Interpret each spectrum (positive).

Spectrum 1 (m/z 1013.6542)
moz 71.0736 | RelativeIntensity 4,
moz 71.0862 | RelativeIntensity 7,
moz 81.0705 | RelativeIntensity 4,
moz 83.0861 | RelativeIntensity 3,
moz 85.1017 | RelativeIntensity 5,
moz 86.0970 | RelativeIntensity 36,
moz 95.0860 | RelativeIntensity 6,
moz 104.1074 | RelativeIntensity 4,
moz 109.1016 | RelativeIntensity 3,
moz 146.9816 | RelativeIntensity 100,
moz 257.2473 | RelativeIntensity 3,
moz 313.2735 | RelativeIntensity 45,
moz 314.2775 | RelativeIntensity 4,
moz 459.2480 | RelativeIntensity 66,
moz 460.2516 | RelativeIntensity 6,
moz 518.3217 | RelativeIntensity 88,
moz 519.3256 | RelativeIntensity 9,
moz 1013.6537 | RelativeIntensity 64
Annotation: Composition C48H100N2NaO14P2+; not identified further. Likely class: Glycerophospholipids. tR 219 s.
Assigned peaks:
  71.0862 = C5H11+
  85.1017 = C6H13+
  86.0970 = C5H12N+
  95.0860 = C7H11+
  1013.6537 = precursor

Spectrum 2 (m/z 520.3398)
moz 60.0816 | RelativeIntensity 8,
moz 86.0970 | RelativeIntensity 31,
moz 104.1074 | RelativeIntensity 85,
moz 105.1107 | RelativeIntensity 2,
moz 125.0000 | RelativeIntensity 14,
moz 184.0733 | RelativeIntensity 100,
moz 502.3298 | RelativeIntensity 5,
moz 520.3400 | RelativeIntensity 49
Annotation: Lipid: LPC 18:2 (C26H50NO7P, [M+H]+). tR 197 s.
Assigned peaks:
  60.0816 = C3H10N+
  86.0970 = C5H12N+
  104.1074 = C5H14NO+
  125.0000 = C2H6O4P+
  184.0733 = C5H15NO4P+
  502.3298 = C26H49NO6P+
  520.3400 = precursor

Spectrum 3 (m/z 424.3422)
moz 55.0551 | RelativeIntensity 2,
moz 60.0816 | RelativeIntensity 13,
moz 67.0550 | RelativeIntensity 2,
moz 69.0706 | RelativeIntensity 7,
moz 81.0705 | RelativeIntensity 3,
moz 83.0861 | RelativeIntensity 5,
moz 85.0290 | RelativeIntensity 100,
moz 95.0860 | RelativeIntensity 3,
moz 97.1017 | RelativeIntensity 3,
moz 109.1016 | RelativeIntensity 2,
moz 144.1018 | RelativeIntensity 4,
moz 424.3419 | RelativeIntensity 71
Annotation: Composition C25H46NO4+; not identified further. Likely class: Fatty Acyls. tR 193 s.
Assigned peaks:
  60.0816 = C3H10N+
  69.0706 = C5H9+
  83.0861 = C6H11+
  85.0290 = C4H5O2+
  424.3419 = precursor

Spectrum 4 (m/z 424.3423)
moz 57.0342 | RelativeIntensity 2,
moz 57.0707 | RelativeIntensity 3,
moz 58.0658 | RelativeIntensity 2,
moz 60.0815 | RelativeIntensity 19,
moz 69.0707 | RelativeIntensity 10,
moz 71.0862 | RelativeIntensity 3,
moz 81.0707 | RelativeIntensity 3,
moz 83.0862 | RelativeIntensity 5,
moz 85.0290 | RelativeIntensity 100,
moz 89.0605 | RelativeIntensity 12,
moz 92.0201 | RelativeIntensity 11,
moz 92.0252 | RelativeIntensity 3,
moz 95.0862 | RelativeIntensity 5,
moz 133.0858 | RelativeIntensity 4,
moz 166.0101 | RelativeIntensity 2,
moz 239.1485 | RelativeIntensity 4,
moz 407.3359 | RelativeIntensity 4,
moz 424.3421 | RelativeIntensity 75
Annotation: Composition C25H46NO4+; not identified further. Likely class: Fatty Acyls. tR 211 s.
Assigned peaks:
  60.0815 = C3H10N+
  69.0707 = C5H9+
  83.0862 = C6H11+
  85.0290 = C4H5O2+
  95.0862 = C7H11+
  424.3421 = precursor

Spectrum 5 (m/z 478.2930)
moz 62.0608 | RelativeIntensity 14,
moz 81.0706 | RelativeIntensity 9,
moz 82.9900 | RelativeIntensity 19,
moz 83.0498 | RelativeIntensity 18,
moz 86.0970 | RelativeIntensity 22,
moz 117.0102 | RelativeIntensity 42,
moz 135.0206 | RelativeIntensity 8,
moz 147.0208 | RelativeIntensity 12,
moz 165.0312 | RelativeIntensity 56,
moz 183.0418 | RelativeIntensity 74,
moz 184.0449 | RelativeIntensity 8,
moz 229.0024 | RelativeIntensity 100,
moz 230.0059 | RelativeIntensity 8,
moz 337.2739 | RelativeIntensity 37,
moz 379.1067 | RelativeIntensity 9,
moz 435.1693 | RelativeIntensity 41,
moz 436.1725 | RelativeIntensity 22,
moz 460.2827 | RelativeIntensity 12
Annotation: Level 3: LPE 18:2 | C23H44NO7P | [M+H]+. tR 213 s.
Assigned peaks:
  62.0608 = C2H8NO+
  81.0706 = C6H9+
  82.9900 = H4O3P+
  83.0498 = C5H7O+
  135.0206 = C4H8O3P+
  147.0208 = C5H8O3P+
  165.0312 = C5H10O4P+
  183.0418 = C5H12O5P+
  337.2739 = C21H37O3+
  460.2827 = C23H43NO6P+

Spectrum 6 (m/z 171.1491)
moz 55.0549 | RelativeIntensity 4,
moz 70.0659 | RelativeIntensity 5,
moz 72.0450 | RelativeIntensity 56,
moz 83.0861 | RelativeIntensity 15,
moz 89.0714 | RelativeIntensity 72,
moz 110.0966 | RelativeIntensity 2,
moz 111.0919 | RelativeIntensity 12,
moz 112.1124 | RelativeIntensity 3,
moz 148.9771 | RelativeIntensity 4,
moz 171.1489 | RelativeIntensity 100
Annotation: Ion C9H19N2O+, likely [M+H]+ of C9H18N2O; structure open. tR 203 s.
Chance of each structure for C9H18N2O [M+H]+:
  3-Cyclohexyl-1,1-dimethylurea, CN(C)C(=O)NC1CCCCC1, p=28%
  none of these, p=72%
Assigned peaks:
  55.0549 = C4H7+
  70.0659 = C4H8N+
  72.0450 = C3H6NO+
  83.0861 = C6H11+
  89.0714 = C3H9N2O+
  111.0919 = C6H11N2+
  112.1124 = C7H14N+
  171.1489 = precursor

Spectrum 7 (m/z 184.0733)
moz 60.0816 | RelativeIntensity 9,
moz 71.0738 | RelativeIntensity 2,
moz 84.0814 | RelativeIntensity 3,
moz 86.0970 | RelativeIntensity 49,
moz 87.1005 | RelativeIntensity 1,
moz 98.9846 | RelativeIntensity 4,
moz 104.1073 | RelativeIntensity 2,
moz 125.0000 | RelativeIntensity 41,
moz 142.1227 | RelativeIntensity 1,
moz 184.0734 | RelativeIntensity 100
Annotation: Composition C5H15NO4P+; not identified further. tR 191 s.
Assigned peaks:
  60.0816 = C3H10N+
  84.0814 = C5H10N+
  86.0970 = C5H12N+
  98.9846 = H4O4P+
  125.0000 = C2H6O4P+
  184.0734 = precursor

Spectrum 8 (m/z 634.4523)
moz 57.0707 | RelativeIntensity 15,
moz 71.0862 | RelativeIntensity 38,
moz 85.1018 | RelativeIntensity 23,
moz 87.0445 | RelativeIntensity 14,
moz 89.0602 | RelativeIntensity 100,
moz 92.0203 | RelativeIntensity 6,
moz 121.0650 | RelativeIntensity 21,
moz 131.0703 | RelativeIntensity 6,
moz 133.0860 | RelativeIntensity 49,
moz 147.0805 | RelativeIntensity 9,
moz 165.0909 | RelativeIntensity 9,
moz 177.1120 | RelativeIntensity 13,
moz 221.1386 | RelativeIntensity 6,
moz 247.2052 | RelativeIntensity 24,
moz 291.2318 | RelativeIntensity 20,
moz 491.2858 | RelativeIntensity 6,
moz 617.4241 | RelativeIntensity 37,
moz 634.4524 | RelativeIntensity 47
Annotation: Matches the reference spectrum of Nonoxynol-9. Formula C33H60O10, ion [M+NH4]+, structure CCCCCCCCCc1ccc(OCCOCCOCCOCCOCCOCCOCCOCCOCCO)cc1. Regioisomers cannot be ruled out by MS2. tR 198 s.
Assigned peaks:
  57.0707 = C4H9+ (piece *CCCC)
  71.0862 = C5H11+ (piece *CCCCC)
  85.1018 = C6H13+ (piece *CCCCCC)
  87.0445 = C4H7O2+
  89.0602 = C4H9O2+ (piece *CCOCCO)
  121.0650 = C8H9O+
  131.0703 = C6H11O3+
  133.0860 = C6H13O3+ (piece *CCOCCOCCO)
  147.0805 = C10H11O+
  165.0909 = C10H13O2+
  177.1120 = C8H17O4+ (piece *CCOCCOCCOCCO)
  221.1386 = C10H21O5+ (piece *CCOCCOCCOCCOCCO)
  491.2858 = C24H43O10+ (piece *c1ccc(OCCOCCOCCOCCOCCOCCOCCOCCOCCO)cc1)
  634.4524 = precursor

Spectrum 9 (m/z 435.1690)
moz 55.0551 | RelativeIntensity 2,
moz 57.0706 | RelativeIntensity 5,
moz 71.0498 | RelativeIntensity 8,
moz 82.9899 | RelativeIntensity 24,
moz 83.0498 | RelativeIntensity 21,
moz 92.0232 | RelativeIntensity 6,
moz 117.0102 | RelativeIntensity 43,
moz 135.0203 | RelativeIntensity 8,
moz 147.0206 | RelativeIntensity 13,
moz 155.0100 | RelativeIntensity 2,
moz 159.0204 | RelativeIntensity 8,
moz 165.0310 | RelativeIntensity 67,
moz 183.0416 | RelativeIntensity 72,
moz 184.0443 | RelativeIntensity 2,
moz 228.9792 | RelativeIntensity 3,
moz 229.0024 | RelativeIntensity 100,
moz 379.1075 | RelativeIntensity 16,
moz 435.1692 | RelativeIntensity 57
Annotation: Ion C19H33O7P2+, likely [M+H]+ of C19H32O7P2; structure open. tR 220 s.
Chance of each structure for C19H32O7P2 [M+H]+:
  CC(C)(C)c1ccc(OP2OCC(CO)(COP(O)O)CO2)c(C(C)(C)C)c1 (in silico), p=20%
  none of these, p=80%
Assigned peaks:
  57.0706 = C4H9+
  71.0498 = C4H7O+
  82.9899 = H4O3P+
  83.0498 = C5H7O+
  135.0203 = C4H8O3P+
  147.0206 = C5H8O3P+
  159.0204 = C6H8O3P+
  165.0310 = C5H10O4P+
  229.0024 = C5H11O6P2+
  379.1075 = C15H25O7P2+
  435.1692 = precursor

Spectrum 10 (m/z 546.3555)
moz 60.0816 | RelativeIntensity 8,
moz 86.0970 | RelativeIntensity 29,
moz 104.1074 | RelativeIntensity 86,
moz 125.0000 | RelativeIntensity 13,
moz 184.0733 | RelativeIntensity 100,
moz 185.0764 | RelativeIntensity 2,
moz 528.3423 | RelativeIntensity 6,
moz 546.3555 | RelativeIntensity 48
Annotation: [M+H]+ of LPC 20:3, C28H52NO7P (rule-based lipid annotation). tR 219 s.
Assigned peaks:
  60.0816 = C3H10N+
  86.0970 = C5H12N+
  104.1074 = C5H14NO+
  125.0000 = C2H6O4P+
  184.0733 = C5H15NO4P+
  546.3555 = precursor

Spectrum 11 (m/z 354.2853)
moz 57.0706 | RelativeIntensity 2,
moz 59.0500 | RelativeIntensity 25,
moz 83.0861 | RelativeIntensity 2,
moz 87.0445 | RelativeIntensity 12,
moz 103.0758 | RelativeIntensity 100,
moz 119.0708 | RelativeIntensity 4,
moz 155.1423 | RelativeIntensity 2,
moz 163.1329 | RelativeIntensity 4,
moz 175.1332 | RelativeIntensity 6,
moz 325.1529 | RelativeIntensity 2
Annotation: Ion C17H40NO6+, likely [M+NH4]+ of C17H36O6; structure open. tR 194 s.
Chance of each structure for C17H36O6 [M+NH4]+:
  CCCCOCCOCCOCOCCOCCOCCCC, p=42%
  none of these, p=58%
Assigned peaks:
  59.0500 = C3H7O+
  87.0445 = C4H7O2+
  103.0758 = C5H11O2+
  175.1332 = C9H19O3+

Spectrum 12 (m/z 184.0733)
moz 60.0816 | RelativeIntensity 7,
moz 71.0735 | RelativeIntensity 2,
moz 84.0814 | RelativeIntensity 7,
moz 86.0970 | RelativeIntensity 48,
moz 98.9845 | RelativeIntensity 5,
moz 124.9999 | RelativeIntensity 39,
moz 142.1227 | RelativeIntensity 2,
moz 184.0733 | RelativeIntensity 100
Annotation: Composition C5H15NO4P+; not identified further. tR 201 s.
Assigned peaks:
  60.0816 = C3H10N+
  84.0814 = C5H10N+
  86.0970 = C5H12N+
  98.9845 = H4O4P+
  124.9999 = C2H6O4P+
  184.0733 = precursor

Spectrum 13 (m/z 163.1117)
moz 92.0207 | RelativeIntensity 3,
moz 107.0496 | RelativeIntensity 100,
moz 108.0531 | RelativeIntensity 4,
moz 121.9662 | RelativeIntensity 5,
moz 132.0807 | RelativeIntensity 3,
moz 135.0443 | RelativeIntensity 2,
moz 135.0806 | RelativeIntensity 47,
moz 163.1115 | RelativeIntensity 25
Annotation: Composition C11H15O+; not identified further. tR 194 s.
Assigned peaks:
  107.0496 = C7H7O+
  135.0806 = C9H11O+
  163.1115 = precursor

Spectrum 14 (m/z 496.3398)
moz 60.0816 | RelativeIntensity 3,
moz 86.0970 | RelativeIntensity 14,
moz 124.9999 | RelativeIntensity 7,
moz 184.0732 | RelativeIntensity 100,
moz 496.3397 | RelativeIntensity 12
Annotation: Composition C24H51NO7P+; not identified further. tR 219 s.
Assigned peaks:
  86.0970 = C5H12N+
  124.9999 = C2H6O4P+
  184.0732 = C5H15NO4P+
  496.3397 = precursor

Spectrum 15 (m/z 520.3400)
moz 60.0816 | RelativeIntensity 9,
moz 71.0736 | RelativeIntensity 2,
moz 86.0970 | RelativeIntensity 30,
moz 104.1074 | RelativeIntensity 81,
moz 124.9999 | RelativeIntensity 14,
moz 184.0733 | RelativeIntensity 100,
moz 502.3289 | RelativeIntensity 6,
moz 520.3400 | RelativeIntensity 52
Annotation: LPC 18:2, C26H50NO7P, [M+H]+; lysophosphatidylcholine by its class-specific fragments. tR 206 s.
Assigned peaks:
  60.0816 = C3H10N+
  86.0970 = C5H12N+
  104.1074 = C5H14NO+
  124.9999 = C2H6O4P+
  184.0733 = C5H15NO4P+
  520.3400 = precursor

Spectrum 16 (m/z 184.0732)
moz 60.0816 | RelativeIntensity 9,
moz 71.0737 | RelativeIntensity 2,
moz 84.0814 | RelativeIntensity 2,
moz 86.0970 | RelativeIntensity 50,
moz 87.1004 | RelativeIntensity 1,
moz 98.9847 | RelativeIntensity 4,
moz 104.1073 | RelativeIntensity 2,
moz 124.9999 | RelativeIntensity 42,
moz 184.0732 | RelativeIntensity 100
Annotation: Composition C5H15NO4P+; not identified further. tR 217 s.
Assigned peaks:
  60.0816 = C3H10N+
  84.0814 = C5H10N+
  86.0970 = C5H12N+
  98.9847 = H4O4P+
  124.9999 = C2H6O4P+
  184.0732 = precursor

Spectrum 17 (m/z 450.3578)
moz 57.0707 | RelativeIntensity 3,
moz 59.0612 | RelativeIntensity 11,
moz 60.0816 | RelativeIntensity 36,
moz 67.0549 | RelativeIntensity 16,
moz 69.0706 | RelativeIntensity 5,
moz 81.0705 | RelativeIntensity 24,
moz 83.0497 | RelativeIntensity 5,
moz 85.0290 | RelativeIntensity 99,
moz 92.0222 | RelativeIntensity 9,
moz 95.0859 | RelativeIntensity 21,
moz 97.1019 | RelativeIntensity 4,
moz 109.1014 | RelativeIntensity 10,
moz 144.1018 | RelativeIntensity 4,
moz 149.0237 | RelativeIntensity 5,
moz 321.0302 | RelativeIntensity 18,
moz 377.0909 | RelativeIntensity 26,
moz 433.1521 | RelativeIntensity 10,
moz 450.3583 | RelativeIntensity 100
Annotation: Composition C27H48NO4+; not identified further. tR 217 s.
Assigned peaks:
  60.0816 = C3H10N+
  67.0549 = C5H7+
  69.0706 = C5H9+
  81.0705 = C6H9+
  83.0497 = C5H7O+
  85.0290 = C4H5O2+
  95.0859 = C7H11+
  97.1019 = C7H13+
  109.1014 = C8H13+
  144.1018 = C7H14NO2+
  149.0237 = C8H5O3+
  450.3583 = precursor

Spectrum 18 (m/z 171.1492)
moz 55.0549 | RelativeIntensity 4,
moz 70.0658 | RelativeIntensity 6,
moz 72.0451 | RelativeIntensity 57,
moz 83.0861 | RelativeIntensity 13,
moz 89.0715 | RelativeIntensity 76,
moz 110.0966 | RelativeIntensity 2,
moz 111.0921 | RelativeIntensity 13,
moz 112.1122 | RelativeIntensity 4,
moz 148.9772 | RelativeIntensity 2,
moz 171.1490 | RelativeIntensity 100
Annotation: Ion C9H19N2O+, likely [M+H]+ of C9H18N2O; structure open. tR 212 s.
Chance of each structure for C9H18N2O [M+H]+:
  3-Cyclohexyl-1,1-dimethylurea, CN(C)C(=O)NC1CCCCC1, p=28%
  none of these, p=72%
Assigned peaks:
  55.0549 = C4H7+
  70.0658 = C4H8N+
  72.0451 = C3H6NO+
  83.0861 = C6H11+
  89.0715 = C3H9N2O+
  111.0921 = C6H11N2+
  112.1122 = C7H14N+
  171.1490 = precursor

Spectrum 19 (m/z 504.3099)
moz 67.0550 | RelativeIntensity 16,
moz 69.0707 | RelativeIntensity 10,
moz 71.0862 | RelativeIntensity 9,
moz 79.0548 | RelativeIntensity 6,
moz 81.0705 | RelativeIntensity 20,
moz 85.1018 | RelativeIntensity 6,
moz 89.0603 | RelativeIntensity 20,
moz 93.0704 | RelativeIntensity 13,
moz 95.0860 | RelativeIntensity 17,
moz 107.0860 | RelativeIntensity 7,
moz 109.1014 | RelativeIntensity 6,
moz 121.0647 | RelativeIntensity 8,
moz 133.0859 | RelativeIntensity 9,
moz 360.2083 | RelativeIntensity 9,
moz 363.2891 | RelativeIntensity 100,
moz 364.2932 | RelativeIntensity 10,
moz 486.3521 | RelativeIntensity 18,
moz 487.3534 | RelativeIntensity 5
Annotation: LPE 20:3, C25H46NO7P, [M+H]+; lysophosphatidylethanolamine by its class-specific fragments. tR 214 s.
Assigned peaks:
  67.0550 = C5H7+
  69.0707 = C5H9+
  71.0862 = C5H11+
  79.0548 = C6H7+
  81.0705 = C6H9+
  85.1018 = C6H13+
  93.0704 = C7H9+
  95.0860 = C7H11+
  107.0860 = C8H11+
  109.1014 = C8H13+
  121.0647 = C8H9O+

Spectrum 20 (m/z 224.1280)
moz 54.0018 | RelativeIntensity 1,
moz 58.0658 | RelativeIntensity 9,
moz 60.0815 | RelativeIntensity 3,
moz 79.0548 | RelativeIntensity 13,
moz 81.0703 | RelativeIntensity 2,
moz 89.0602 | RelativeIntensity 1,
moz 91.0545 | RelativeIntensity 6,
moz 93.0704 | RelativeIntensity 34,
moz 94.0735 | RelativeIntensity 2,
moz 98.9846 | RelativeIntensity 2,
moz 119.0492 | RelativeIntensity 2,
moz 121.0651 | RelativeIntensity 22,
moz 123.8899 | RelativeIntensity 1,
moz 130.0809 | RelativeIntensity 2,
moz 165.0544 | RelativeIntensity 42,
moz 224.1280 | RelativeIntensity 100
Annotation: Composition C12H18NO3+; not identified further. tR 207 s.
Chance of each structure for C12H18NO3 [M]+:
  tyrosine betaine, C[N+](C)(C)C(Cc1ccc(O)cc1)C(=O)O, p=10%
  C[N+](C)(C)CC(OC(=O)O)c1ccccc1 (in silico), p=5%
  none of these, p=85%
Assigned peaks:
  58.0658 = C3H8N+
  60.0815 = C3H10N+
  79.0548 = C6H7+
  81.0703 = C6H9+
  91.0545 = C7H7+
  93.0704 = C7H9+
  119.0492 = C8H7O+
  121.0651 = C8H9O+
  165.0544 = C9H9O3+
  224.1280 = precursor

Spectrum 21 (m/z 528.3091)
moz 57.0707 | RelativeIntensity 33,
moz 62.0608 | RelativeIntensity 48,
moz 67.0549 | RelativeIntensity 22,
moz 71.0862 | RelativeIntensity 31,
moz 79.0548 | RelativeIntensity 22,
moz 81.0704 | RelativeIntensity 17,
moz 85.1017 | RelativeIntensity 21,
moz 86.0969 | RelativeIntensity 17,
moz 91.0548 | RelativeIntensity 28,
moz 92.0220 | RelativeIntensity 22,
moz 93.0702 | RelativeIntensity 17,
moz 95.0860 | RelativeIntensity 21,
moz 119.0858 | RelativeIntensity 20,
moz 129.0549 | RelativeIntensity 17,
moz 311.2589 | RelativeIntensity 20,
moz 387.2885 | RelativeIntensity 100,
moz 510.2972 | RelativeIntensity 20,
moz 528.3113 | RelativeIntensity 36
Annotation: LPE 22:5, C27H46NO7P, [M+H]+; lysophosphatidylethanolamine by its class-specific fragments. The chain is known only by its carbons and double bonds. tR 206 s.
Assigned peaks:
  57.0707 = C4H9+
  62.0608 = C2H8NO+
  67.0549 = C5H7+
  71.0862 = C5H11+
  79.0548 = C6H7+
  81.0704 = C6H9+
  85.1017 = C6H13+
  91.0548 = C7H7+
  93.0702 = C7H9+
  95.0860 = C7H11+
  119.0858 = C9H11+
  129.0549 = C6H9O3+
  311.2589 = C19H35O3+
  528.3113 = precursor

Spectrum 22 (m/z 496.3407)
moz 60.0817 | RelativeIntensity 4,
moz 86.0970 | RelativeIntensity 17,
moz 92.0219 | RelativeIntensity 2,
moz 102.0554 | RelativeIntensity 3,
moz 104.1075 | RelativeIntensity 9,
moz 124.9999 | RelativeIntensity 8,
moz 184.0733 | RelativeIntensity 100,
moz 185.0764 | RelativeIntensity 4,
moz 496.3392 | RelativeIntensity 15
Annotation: [M+H]+ of LPC 16:0, C24H50NO7P (rule-based lipid annotation). Branching and the place of the chain on the backbone are not determined. tR 210 s.
Assigned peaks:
  86.0970 = C5H12N+
  104.1075 = C5H14NO+
  124.9999 = C2H6O4P+
  184.0733 = C5H15NO4P+
  496.3392 = precursor

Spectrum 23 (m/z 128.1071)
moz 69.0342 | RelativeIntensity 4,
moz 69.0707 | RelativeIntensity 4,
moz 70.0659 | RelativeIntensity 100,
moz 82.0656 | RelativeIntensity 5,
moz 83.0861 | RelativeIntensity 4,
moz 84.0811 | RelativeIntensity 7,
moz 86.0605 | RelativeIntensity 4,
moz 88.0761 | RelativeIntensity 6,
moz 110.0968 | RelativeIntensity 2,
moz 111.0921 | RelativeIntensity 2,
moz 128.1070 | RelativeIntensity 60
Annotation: Composition C7H14NO+; not identified further. tR 206 s.
Assigned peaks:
  69.0342 = C4H5O+
  69.0707 = C5H9+
  70.0659 = C4H8N+
  82.0656 = C5H8N+
  84.0811 = C5H10N+
  88.0761 = C4H10NO+
  128.1070 = precursor

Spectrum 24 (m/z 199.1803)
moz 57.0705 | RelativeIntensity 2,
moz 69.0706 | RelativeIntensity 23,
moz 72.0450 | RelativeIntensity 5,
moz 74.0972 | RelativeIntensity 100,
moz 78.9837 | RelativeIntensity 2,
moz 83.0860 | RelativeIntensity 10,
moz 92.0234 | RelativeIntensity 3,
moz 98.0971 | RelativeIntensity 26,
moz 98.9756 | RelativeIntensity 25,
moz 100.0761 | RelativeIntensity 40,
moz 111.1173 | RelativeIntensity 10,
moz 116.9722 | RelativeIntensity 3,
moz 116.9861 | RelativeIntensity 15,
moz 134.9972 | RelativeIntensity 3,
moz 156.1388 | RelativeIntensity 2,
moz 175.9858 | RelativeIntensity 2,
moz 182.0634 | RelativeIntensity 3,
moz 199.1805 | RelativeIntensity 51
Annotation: Ion C11H23N2O+, likely [M+H]+ of C11H22N2O; structure open. tR 212 s.
Chance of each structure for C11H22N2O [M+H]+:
  3-cyclohexyl-1,1-diethylurea, CCN(CC)C(=O)NC1CCCCC1, p=13%
  none of these, p=87%
Assigned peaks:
  69.0706 = C5H9+
  72.0450 = C3H6NO+
  74.0972 = C4H12N+
  83.0860 = C6H11+
  98.0971 = C6H12N+
  100.0761 = C5H10NO+
  111.1173 = C8H15+
  199.1805 = precursor

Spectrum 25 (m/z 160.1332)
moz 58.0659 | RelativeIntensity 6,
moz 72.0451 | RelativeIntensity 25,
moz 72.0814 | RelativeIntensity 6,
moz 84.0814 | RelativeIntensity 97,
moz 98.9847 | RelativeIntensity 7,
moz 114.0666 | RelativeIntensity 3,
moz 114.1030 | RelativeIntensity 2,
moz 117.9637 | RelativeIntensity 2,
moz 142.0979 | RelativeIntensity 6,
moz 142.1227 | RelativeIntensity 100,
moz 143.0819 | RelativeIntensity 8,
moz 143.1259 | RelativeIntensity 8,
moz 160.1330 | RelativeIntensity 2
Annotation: Composition C8H18NO2+; not identified further. tR 212 s.
Assigned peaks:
  58.0659 = C3H8N+
  72.0451 = C3H6NO+
  72.0814 = C4H10N+
  84.0814 = C5H10N+
  142.1227 = C8H16NO+
  160.1330 = precursor

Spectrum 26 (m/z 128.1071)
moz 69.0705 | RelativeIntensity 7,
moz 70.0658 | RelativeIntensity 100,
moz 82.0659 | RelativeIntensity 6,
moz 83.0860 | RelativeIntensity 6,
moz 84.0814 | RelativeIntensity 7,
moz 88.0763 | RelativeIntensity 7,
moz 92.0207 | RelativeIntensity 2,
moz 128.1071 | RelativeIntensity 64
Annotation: Composition C7H14NO+; not identified further. tR 216 s.
Assigned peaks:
  69.0705 = C5H9+
  70.0658 = C4H8N+
  82.0659 = C5H8N+
  83.0860 = C6H11+
  84.0814 = C5H10N+
  88.0763 = C4H10NO+
  128.1071 = precursor

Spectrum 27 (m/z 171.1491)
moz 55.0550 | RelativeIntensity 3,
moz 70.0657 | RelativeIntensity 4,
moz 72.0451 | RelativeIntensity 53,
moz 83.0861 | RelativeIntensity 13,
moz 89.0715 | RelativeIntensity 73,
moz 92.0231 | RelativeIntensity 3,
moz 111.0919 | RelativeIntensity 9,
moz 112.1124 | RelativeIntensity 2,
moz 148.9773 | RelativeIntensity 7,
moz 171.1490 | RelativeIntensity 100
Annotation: Ion C9H19N2O+, likely [M+H]+ of C9H18N2O; structure open. tR 190 s.
Chance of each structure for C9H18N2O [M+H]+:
  3-Cyclohexyl-1,1-dimethylurea, CN(C)C(=O)NC1CCCCC1, p=28%
  none of these, p=72%
Assigned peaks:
  70.0657 = C4H8N+
  72.0451 = C3H6NO+
  83.0861 = C6H11+
  89.0715 = C3H9N2O+
  111.0919 = C6H11N2+
  171.1490 = precursor

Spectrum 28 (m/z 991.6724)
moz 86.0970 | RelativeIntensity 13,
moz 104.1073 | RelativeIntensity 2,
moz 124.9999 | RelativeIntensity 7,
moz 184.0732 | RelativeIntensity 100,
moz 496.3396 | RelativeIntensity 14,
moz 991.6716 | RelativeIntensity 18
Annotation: Composition C48H101N2O14P2+; not identified further. tR 218 s.
Assigned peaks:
  86.0970 = C5H12N+
  124.9999 = C2H6O4P+
  184.0732 = C5H15NO4P+
  991.6716 = precursor

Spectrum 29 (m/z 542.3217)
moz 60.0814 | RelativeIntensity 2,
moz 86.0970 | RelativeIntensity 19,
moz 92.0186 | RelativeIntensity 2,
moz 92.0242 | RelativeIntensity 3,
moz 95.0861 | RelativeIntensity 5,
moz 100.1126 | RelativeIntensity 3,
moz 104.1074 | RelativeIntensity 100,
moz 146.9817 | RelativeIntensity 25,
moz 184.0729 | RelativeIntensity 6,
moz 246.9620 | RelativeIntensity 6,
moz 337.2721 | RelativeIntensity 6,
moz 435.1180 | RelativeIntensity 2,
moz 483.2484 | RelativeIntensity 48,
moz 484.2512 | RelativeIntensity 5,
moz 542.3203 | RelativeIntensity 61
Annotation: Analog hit: LPC 18:1 | [M+Na]+ | delta -2.0157 | -H2. Ion C26H50NNaO7P+, neutral C26H50NO7P. Probably two fewer hydrogens (one more ring or double bond); the site is not known. The formula is firmer than the structure. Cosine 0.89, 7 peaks. tR 214 s.
Assigned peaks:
  86.0970 = C5H12N+
  95.0861 = C7H11+
  104.1074 = C5H14NO+
  146.9817 = C2H5NaO4P+
  337.2721 = C19H38NaO3+
  483.2484 = C23H41NaO7P+
  542.3203 = precursor

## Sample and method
Organism: Homo sapiens
Acquired on: Q-Exactive MS
Study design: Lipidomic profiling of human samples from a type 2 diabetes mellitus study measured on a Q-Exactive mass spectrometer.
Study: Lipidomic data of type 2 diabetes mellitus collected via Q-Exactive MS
